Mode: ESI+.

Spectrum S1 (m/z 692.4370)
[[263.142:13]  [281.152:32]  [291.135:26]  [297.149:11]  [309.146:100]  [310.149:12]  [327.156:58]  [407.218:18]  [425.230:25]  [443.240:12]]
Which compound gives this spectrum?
C38H62NO10+; most likely C38H58O10 as [M+NH4]+. No structure assigned. Confidence 0.98. It comes off at 659 s.
Peak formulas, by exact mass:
m/z 263.142 C19H19O+
m/z 281.152 C19H21O2+
m/z 297.149 C19H21O3+
m/z 309.146 C20H21O3+
m/z 443.240 C26H35O6+

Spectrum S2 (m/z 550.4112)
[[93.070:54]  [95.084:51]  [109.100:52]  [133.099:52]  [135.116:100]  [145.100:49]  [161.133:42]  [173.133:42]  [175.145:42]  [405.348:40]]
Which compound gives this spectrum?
Composition C32H56NO6+; not identified further. Confidence 1.00. It comes off at 661 s.
Peak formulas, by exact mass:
m/z 93.070 C7H9+
m/z 109.100 C8H13+
m/z 135.116 C10H15+
m/z 145.100 C11H13+
m/z 161.133 C12H17+
m/z 173.133 C13H17+

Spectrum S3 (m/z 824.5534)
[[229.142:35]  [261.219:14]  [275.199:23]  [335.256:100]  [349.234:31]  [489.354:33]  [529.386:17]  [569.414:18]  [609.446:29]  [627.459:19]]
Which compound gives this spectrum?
No confident match or formula. It comes off at 670 s.

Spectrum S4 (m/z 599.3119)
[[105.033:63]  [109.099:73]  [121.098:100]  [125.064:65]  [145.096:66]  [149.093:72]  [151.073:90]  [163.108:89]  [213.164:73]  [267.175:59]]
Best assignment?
Composition C36H43N2O6+; not identified further. This ion alone may not settle the call. Confidence 0.94. It comes off at 674 s.
Peak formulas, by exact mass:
m/z 105.033 C7H5O+
m/z 121.098 C4H13N2O2+
m/z 149.093 C5H13N2O3+
m/z 163.108 C6H15N2O3+
m/z 213.164 C16H21+
m/z 267.175 C19H23O+

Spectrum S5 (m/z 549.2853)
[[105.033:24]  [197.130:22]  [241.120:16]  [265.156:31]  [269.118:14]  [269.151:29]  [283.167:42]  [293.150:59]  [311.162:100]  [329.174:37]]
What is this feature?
Composition C33H41O7+; not identified further. Confidence 0.94. It comes off at 676 s.
Peak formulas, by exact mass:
m/z 105.033 C7H5O+
m/z 269.118 C17H17O3+
m/z 269.151 C18H21O2+
m/z 283.167 C19H23O2+
m/z 311.162 C20H23O3+
m/z 329.174 C20H25O4+

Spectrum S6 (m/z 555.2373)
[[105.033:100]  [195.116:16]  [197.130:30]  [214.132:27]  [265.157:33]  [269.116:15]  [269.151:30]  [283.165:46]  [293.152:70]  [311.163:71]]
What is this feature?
Composition C34H35O7+; not identified further. Likely class: Prenol lipids. Confidence 0.91. It comes off at 678 s.
Peak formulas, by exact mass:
m/z 105.033 C7H5O+
m/z 195.116 C15H15+
m/z 265.157 C19H21O+
m/z 269.116 C17H17O3+
m/z 293.152 C20H21O2+
m/z 311.163 C20H23O3+

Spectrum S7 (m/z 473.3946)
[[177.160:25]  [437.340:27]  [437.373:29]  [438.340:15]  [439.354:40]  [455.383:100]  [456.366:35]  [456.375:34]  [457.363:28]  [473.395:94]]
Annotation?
Best ion formula, uncertain: C26H53N2O5+. Confidence 0.58. It comes off at 683 s.
Peak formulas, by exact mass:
m/z 177.160 C8H21N2O2+
m/z 437.373 C26H49N2O3+ (loss of 2 H2O)
m/z 439.354 C25H47N2O4+ (loss of CH6O)
m/z 455.383 C26H51N2O4+ (loss of H2O)
m/z 456.366 C26H50NO5+ (loss of NH3)
m/z 457.363 C25H49N2O5+ (loss of CH4)
m/z 473.395 C26H53N2O5+ precursor

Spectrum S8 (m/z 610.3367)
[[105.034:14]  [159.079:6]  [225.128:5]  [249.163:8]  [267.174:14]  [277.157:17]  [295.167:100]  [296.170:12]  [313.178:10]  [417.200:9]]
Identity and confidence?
C35H48NO8+; most likely C35H44O8 as [M+NH4]+. No structure assigned. Likely class: Prenol lipids. Confidence 0.97. It comes off at 685 s.
Peak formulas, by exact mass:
m/z 105.034 C7H5O+
m/z 159.079 C11H11O+
m/z 225.128 C16H17O+
m/z 249.163 C19H21+
m/z 267.174 C19H23O+
m/z 277.157 C20H21O+
m/z 295.167 C20H23O2+
m/z 313.178 C20H25O3+

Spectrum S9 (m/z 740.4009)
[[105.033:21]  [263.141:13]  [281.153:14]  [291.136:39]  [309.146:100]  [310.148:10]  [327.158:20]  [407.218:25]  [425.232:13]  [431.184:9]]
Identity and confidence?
Composition C41H58NO11+; not identified further. Confidence 0.99. It comes off at 694 s.
Peak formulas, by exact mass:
m/z 105.033 C7H5O+
m/z 263.141 C19H19O+
m/z 281.153 C19H21O2+
m/z 291.136 C20H19O2+
m/z 309.146 C20H21O3+
m/z 327.158 C20H23O4+
m/z 425.232 C26H33O5+
m/z 431.184 C27H27O5+

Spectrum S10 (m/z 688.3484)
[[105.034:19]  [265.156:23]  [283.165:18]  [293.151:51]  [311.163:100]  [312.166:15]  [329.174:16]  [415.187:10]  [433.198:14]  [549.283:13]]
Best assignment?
C40H50NO9+; most likely C40H46O9 as [M+NH4]+. No structure assigned. Confidence 0.97. It comes off at 697 s.
Possible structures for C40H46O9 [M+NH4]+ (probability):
CC1=CC2C(=O)C3(C=C(C)C(OC(=O)c4ccccc4)C3(O)C1O)C(C)CC1(OC(=O)C(C)C(C)C)C2C1(C)COC(=O)c1ccccc1 (in silico): 7%
CC1=CC2C(=O)C3(C=C(C)C(OC(=O)C(C)C(C)C)C3(O)C1O)C(C)CC1(OC(=O)c3ccccc3)C2C1(C)COC(=O)c1ccccc1: 6%
other: 87%
Peak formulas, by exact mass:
m/z 105.034 C7H5O+
m/z 311.163 C20H23O3+
m/z 329.174 C20H25O4+
m/z 415.187 C27H27O4+
m/z 433.198 C27H29O5+
m/z 549.283 C33H41O7+

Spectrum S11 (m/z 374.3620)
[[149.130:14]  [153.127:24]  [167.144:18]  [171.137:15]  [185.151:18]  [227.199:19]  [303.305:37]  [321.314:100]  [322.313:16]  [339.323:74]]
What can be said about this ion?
C22H48NO3+; most likely C22H44O3 as [M+NH4]+. No structure assigned. Confidence 0.92. It comes off at 698 s.
Peak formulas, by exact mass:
m/z 153.127 C10H17O+
m/z 167.144 C11H19O+
m/z 171.137 C10H19O2+
m/z 303.305 C22H39+ (loss of H9NO3)
m/z 321.314 C22H41O+ (loss of 2 H2O + NH3)
m/z 322.313 C21H40NO+ (loss of CH8O2)

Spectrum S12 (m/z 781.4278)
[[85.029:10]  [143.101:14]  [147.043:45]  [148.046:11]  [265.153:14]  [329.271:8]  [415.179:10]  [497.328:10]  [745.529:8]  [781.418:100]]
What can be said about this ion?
Composition C43H61N2O11+; not identified further. This ion alone may not settle the call. Confidence 0.91. It comes off at 705 s.
Peak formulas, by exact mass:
m/z 85.029 C4H5O2+
m/z 147.043 C9H7O2+
m/z 265.153 C14H21N2O3+
m/z 329.271 C22H35NO+•
m/z 415.179 C29H23N2O+
m/z 497.328 C31H45O5+
m/z 781.418 C43H61N2O11+ precursor

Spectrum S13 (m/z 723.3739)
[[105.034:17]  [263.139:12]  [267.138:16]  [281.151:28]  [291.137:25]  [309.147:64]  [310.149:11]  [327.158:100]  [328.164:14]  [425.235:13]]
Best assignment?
Composition C41H55O11+; not identified further. This ion alone may not settle the call. Confidence 0.94. It comes off at 705 s.
Peak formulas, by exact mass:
m/z 105.034 C7H5O+
m/z 267.138 C18H19O2+
m/z 281.151 C19H21O2+
m/z 291.137 C20H19O2+
m/z 309.147 C20H21O3+
m/z 327.158 C20H23O4+
m/z 328.164 C20H24O4+•

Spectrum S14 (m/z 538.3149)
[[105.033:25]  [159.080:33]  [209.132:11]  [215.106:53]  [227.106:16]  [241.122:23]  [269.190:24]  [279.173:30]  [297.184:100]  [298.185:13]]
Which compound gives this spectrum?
C32H44NO6+; most likely C32H40O6 as [M+NH4]+. No structure assigned. Confidence 0.98. It comes off at 708 s.
Peak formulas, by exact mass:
m/z 105.033 C7H5O+
m/z 159.080 C11H11O+
m/z 209.132 C16H17+
m/z 215.106 C14H15O2+
m/z 227.106 C15H15O2+
m/z 241.122 C16H17O2+
m/z 269.190 C19H25O+
m/z 279.173 C20H23O+
m/z 297.184 C20H25O2+

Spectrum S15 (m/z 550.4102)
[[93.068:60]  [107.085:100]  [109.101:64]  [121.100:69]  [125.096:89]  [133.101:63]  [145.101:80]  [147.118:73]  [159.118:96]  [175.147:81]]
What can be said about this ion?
Composition C32H56NO6+; not identified further. Confidence 0.99. It comes off at 717 s.
Peak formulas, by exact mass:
m/z 107.085 C8H11+
m/z 109.101 C8H13+
m/z 121.100 C9H13+
m/z 125.096 C8H13O+
m/z 133.101 C10H13+
m/z 145.101 C11H13+
m/z 147.118 C11H15+
m/z 159.118 C12H15+
m/z 175.147 C13H19+

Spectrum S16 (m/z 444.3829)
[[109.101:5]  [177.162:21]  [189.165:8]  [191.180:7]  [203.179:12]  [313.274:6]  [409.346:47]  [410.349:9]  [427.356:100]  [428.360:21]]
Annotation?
C29H50NO2+; most likely C29H46O2 as [M+NH4]+. No structure assigned. Confidence 0.95. It comes off at 717 s.
Peak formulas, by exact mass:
m/z 109.101 C8H13+
m/z 189.165 C14H21+
m/z 191.180 C14H23+
m/z 203.179 C15H23+
m/z 409.346 C29H45O+ (loss of H2O + NH3)
m/z 427.356 C29H47O2+ (loss of NH3)

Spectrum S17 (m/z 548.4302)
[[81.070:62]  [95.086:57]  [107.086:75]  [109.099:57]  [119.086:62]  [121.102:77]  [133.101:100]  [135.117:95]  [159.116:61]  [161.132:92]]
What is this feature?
Composition C33H58NO5+; not identified further. Confidence 1.00. It comes off at 719 s.
Peak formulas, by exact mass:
m/z 81.070 C6H9+
m/z 95.086 C7H11+
m/z 107.086 C8H11+
m/z 119.086 C9H11+
m/z 121.102 C9H13+
m/z 133.101 C10H13+
m/z 135.117 C10H15+
m/z 159.116 C12H15+
m/z 161.132 C12H17+

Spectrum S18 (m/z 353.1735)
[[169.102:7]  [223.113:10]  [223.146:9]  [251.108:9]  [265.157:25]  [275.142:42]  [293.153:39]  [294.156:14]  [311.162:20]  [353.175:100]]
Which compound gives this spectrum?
Composition C22H25O4+; not identified further. Confidence 0.98. It comes off at 734 s.
Peak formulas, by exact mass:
m/z 169.102 C13H13+
m/z 223.113 C16H15O+
m/z 223.146 C17H19+
m/z 251.108 C17H15O2+
m/z 265.157 C19H21O+ (loss of C3H4O3)
m/z 275.142 C20H19O+ (loss of C2H6O3)
m/z 293.153 C20H21O2+ (loss of C2H4O2)
m/z 311.162 C20H23O3+ (loss of C2H2O)
m/z 353.175 C22H25O4+ precursor

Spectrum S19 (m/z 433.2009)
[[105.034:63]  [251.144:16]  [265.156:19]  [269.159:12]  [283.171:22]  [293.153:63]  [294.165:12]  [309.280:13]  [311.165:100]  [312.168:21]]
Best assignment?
Composition C27H29O5+; not identified further. Confidence 0.99. It comes off at 735 s.
Peak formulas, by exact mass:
m/z 105.034 C7H5O+
m/z 251.144 C18H19O+
m/z 283.171 C19H23O2+
m/z 293.153 C20H21O2+
m/z 311.165 C20H23O3+

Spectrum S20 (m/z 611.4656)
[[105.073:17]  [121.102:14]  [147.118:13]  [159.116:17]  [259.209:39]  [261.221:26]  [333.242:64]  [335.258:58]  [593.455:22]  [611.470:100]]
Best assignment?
Composition C39H63O5+; not identified further. Confidence 0.99. It comes off at 746 s.
Peak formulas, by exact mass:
m/z 121.102 C9H13+
m/z 159.116 C12H15+
m/z 261.221 C18H29O+
m/z 333.242 C21H33O3+
m/z 335.258 C21H35O3+
m/z 593.455 C39H61O4+ (loss of H2O)
m/z 611.470 C39H63O5+ precursor

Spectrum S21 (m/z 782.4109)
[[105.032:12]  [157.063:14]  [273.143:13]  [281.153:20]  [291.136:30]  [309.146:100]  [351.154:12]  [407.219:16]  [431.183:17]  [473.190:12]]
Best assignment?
Unassigned. It comes off at 765 s.

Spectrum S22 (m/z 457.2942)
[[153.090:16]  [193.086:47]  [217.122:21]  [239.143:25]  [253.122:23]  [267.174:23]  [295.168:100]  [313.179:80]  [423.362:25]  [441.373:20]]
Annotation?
Composition C28H41O5+; not identified further. Confidence 0.95. It comes off at 768 s.
Peak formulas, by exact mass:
m/z 153.090 C9H13O2+
m/z 193.086 C11H13O3+
m/z 217.122 C14H17O2+
m/z 239.143 C17H19O+
m/z 253.122 C17H17O2+
m/z 267.174 C19H23O+
m/z 295.168 C20H23O2+
m/z 313.179 C20H25O3+

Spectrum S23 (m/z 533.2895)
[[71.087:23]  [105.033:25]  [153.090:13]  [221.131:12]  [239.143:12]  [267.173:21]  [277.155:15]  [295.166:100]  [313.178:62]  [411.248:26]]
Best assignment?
No annotation. It comes off at 773 s.

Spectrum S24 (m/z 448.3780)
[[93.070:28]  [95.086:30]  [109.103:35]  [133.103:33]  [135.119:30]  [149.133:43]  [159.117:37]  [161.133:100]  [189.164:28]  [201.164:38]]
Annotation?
Composition C28H50NO3+; not identified further. Confidence 0.97. It comes off at 775 s.
Peak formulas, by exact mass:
m/z 93.070 C7H9+
m/z 95.086 C7H11+
m/z 149.133 C11H17+
m/z 159.117 C12H15+
m/z 161.133 C12H17+
m/z 189.164 C14H21+
m/z 201.164 C15H21+

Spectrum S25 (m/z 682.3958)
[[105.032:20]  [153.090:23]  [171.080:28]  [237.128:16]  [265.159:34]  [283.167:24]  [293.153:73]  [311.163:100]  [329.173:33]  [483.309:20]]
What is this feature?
C39H56NO9+; most likely C39H52O9 as [M+NH4]+. No structure assigned. Confidence 0.98. It comes off at 779 s.
Peak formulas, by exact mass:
m/z 105.032 C7H5O+
m/z 153.090 C9H13O2+
m/z 171.080 C12H11O+
m/z 237.128 C17H17O+
m/z 265.159 C19H21O+
m/z 283.167 C19H23O2+
m/z 293.153 C20H21O2+
m/z 311.163 C20H23O3+
m/z 329.173 C20H25O4+
m/z 483.309 C30H43O5+

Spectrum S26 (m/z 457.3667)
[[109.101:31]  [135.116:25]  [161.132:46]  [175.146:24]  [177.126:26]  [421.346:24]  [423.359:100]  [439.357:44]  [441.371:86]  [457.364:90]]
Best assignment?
Level 3: related to the [M+H-H2O]+ ion of Protopanaxatriol, CC(C)=CCCC(C)(O)C1CCC2(C)C1C(O)CC1C3(C)CCC(O)C(C)(C)C3C(O)CC12C, with -H2 (-2.0157 Da). Ion formula C30H49O3+. The formula is firmer than the structure. It comes off at 783 s.
Peak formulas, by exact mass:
m/z 109.101 C8H13+
m/z 135.116 C10H15+
m/z 161.132 C12H17+
m/z 177.126 C12H17O+
m/z 421.346 C30H45O+ (loss of 2 H2O)
m/z 439.357 C30H47O2+ (loss of H2O)
m/z 457.364 C30H49O3+ precursor

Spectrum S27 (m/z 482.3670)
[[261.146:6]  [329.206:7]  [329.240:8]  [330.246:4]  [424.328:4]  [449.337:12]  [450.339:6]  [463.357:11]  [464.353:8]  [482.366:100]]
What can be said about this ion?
Unknown. It comes off at 785 s.

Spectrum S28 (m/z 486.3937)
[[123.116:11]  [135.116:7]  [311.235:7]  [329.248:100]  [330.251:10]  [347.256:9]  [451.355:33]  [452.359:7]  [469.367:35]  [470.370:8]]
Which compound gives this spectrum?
Composition C31H52NO3+; not identified further. Confidence 1.00. It comes off at 799 s.
Peak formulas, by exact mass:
m/z 123.116 C9H15+
m/z 135.116 C10H15+
m/z 311.235 C22H31O+
m/z 329.248 C22H33O2+
m/z 347.256 C22H35O3+
m/z 451.355 C31H47O2+ (loss of H2O + NH3)
m/z 469.367 C31H49O3+ (loss of NH3)

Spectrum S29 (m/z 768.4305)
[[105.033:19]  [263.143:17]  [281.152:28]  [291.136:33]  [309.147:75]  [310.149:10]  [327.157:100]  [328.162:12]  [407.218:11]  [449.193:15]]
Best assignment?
Unknown. It comes off at 812 s.

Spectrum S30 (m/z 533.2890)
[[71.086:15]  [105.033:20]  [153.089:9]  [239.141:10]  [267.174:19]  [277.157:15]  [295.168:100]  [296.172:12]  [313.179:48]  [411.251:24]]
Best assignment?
Composition C33H41O6+; not identified further. Confidence 0.98. It comes off at 825 s.
Peak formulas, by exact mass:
m/z 71.086 C5H11+
m/z 105.033 C7H5O+
m/z 239.141 C17H19O+
m/z 267.174 C19H23O+
m/z 277.157 C20H21O+
m/z 295.168 C20H23O2+
m/z 313.179 C20H25O3+
m/z 411.251 C26H35O4+

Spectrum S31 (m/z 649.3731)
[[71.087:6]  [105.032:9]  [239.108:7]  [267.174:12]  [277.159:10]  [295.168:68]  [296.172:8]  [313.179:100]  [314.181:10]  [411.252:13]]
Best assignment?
No confident match or formula. It comes off at 827 s.

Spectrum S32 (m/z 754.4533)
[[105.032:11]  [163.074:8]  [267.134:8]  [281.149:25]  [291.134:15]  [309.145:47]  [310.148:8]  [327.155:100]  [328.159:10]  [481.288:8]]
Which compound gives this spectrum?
No annotation. It comes off at 836 s.

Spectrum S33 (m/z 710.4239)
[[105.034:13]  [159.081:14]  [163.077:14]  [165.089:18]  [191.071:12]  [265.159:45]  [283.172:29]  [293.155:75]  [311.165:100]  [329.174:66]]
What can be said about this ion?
Not annotated. It comes off at 840 s.

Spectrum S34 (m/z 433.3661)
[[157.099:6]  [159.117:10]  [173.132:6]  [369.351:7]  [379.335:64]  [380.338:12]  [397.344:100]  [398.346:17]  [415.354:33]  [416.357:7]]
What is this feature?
C28H49O3+; most likely C28H48O3 as [M+H]+. No structure assigned. Confidence 0.91. It comes off at 859 s.
Peak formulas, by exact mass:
m/z 159.117 C12H15+
m/z 173.132 C13H17+
m/z 369.351 C27H45+ (loss of CH2O2 + H2O)
m/z 379.335 C28H43+ (loss of 3 H2O)
m/z 397.344 C28H45O+ (loss of 2 H2O)
m/z 415.354 C28H47O2+ (loss of H2O)

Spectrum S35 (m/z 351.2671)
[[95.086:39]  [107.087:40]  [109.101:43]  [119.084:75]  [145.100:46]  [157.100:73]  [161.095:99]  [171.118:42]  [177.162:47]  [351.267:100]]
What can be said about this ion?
Composition C25H35O+; not identified further. Confidence 1.00. It comes off at 869 s.
Peak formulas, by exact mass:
m/z 95.086 C7H11+
m/z 109.101 C8H13+
m/z 145.100 C11H13+
m/z 157.100 C12H13+
m/z 161.095 C11H13O+
m/z 171.118 C13H15+
m/z 177.162 C13H21+
m/z 351.267 C25H35O+ precursor

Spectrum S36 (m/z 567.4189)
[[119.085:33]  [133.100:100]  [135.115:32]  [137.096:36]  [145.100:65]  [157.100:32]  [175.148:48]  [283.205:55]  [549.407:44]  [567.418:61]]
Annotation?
C40H55O2+; most likely C40H54O2 as [M+H]+. No structure assigned. Confidence 0.95. It comes off at 872 s.
Peak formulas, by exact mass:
m/z 119.085 C9H11+
m/z 133.100 C10H13+
m/z 137.096 C9H13O+
m/z 145.100 C11H13+
m/z 175.148 C13H19+
m/z 283.205 C20H27O+
m/z 549.407 C40H53O+ (loss of H2O)
m/z 567.418 C40H55O2+ precursor

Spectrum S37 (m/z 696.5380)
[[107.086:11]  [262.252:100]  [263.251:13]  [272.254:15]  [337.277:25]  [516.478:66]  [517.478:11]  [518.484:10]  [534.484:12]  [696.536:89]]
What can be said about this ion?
Composition C40H74NO8+; not identified further. Confidence 0.99. It comes off at 879 s.
Peak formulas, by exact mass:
m/z 107.086 C8H11+
m/z 262.252 C18H32N+
m/z 337.277 C24H35N+•
m/z 516.478 C34H62NO2+
m/z 517.478 C38H61+
m/z 534.484 C38H62O+•
m/z 696.536 C40H74NO8+ precursor

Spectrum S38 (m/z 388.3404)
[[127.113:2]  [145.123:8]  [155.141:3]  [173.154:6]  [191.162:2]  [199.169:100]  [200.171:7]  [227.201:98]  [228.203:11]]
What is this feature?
C22H46NO4+; most likely C22H42O4 as [M+NH4]+. No structure assigned. Likely class: Fatty Acyls. Confidence 0.99. It comes off at 893 s.
Possible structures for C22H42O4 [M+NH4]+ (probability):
4-octanoyloxybutan-2-yl decanoate, CCCCCCCCCC(=O)OC(C)CCOC(=O)CCCCCCC: 23%
3-octanoyloxybutyl decanoate, CCCCCCCCCC(=O)OCCC(C)OC(=O)CCCCCCC: 23%
other: 54%
Peak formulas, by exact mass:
m/z 145.123 C8H17O2+
m/z 173.154 C10H21O2+
m/z 199.169 C12H23O2+
m/z 227.201 C14H27O2+

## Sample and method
Source: Euphorbia cyparissias
Instrument: Maxis II q-TOF
Preparation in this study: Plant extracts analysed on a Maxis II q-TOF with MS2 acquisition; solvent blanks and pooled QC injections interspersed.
Title: Various plant parts
Accession: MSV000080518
